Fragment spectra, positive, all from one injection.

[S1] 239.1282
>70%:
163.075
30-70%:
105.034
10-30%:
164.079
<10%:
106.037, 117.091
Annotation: C13H19O4+; most likely C13H18O4 as [M+H]+. No structure assigned. Class: Benzene and substituted derivatives. Confidence 1.00. Retention 232 s.
Chance of each structure for C13H18O4 [M+H]+: 1-(2-hydroxypropoxy)propan-2-yl benzoate, CC(O)COCC(C)OC(=O)c1ccccc1: 0.30; 3-(3-hydroxypropoxy)propyl benzoate, O=C(OCCCOCCCO)c1ccccc1: 0.12; 2-(2-hydroxypropoxy)propyl benzoate, CC(O)COC(C)COC(=O)c1ccccc1: 0.06; 1-(1-hydroxypropan-2-yloxy)propan-2-yl benzoate, CC(CO)OCC(C)OC(=O)c1ccccc1: 0.06; 2-(1-hydroxypropan-2-yloxy)propyl benzoate, CC(CO)OC(C)COC(=O)c1ccccc1: 0.03; not listed: 0.43
Assigned peaks: 163.075: C10H11O2+; 105.034: C7H5O+

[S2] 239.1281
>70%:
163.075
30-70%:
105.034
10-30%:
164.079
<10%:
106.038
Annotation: C13H19O4+; most likely C13H18O4 as [M+H]+. No structure assigned. Class: Benzene and substituted derivatives. Confidence 1.00. Retention 229 s.
Chance of each structure for C13H18O4 [M+H]+: 1-(2-hydroxypropoxy)propan-2-yl benzoate, CC(O)COCC(C)OC(=O)c1ccccc1: 0.30; 3-(3-hydroxypropoxy)propyl benzoate, O=C(OCCCOCCCO)c1ccccc1: 0.12; 2-(2-hydroxypropoxy)propyl benzoate, CC(O)COC(C)COC(=O)c1ccccc1: 0.06; 1-(1-hydroxypropan-2-yloxy)propan-2-yl benzoate, CC(CO)OCC(C)OC(=O)c1ccccc1: 0.06; 2-(1-hydroxypropan-2-yloxy)propyl benzoate, CC(CO)OC(C)COC(=O)c1ccccc1: 0.03; not listed: 0.43
Assigned peaks: 163.075: C10H11O2+; 105.034: C7H5O+

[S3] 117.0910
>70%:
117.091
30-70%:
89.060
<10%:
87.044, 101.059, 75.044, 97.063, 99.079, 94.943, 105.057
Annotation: C6H13O2+; most likely C6H12O2 as [M+H]+. No structure assigned. Confidence 0.99. Retention 198 s.
Chance of each structure for C6H12O2 [M+H]+: hexanoate, CCCCCC(=O)O: 0.27; 2-Methylvaleric Acid, CCCC(C)C(=O)O: 0.10; CCC(C)CC(=O)O: 0.07; 2-ethylbutyric acid, CCC(CC)C(=O)O: 0.06; 4-Methylvaleric acid, CC(C)CCC(=O)O: 0.06; not listed: 0.44
Assigned peaks: 117.091: C6H13O2+ (precursor); 101.059: C5H9O2+; 89.060: C4H9O2+; 87.044: C4H7O2+; 75.044: C3H7O2+

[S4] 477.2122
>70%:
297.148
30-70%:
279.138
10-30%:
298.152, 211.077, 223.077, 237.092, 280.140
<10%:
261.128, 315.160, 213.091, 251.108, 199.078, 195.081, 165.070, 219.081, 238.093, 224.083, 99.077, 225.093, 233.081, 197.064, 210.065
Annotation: C25H33O9+; most likely C25H32O9 as [M+H]+. No structure assigned. Confidence 0.97. Retention 190 s.
Assigned peaks: 315.160: C19H23O4+; 297.148: C19H21O3+; 279.138: C19H19O2+; 261.128: C19H17O+; 237.092: C16H13O2+; 213.091: C14H13O2+; 195.081: C14H11O+

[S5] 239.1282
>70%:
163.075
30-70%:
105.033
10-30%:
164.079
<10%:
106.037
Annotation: C13H19O4+; most likely C13H18O4 as [M+H]+. No structure assigned. Class: Benzene and substituted derivatives. Confidence 1.00. Retention 233 s.
Chance of each structure for C13H18O4 [M+H]+: 1-(2-hydroxypropoxy)propan-2-yl benzoate, CC(O)COCC(C)OC(=O)c1ccccc1: 0.30; 3-(3-hydroxypropoxy)propyl benzoate, O=C(OCCCOCCCO)c1ccccc1: 0.12; 2-(2-hydroxypropoxy)propyl benzoate, CC(O)COC(C)COC(=O)c1ccccc1: 0.06; 1-(1-hydroxypropan-2-yloxy)propan-2-yl benzoate, CC(CO)OCC(C)OC(=O)c1ccccc1: 0.06; 2-(1-hydroxypropan-2-yloxy)propyl benzoate, CC(CO)OC(C)COC(=O)c1ccccc1: 0.03; not listed: 0.43
Assigned peaks: 163.075: C10H11O2+; 105.033: C7H5O+

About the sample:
Sample origin: Homo sapiens
Mass spectrometer: maXis
Material: feces
Project: Danone fermentation study
MassIVE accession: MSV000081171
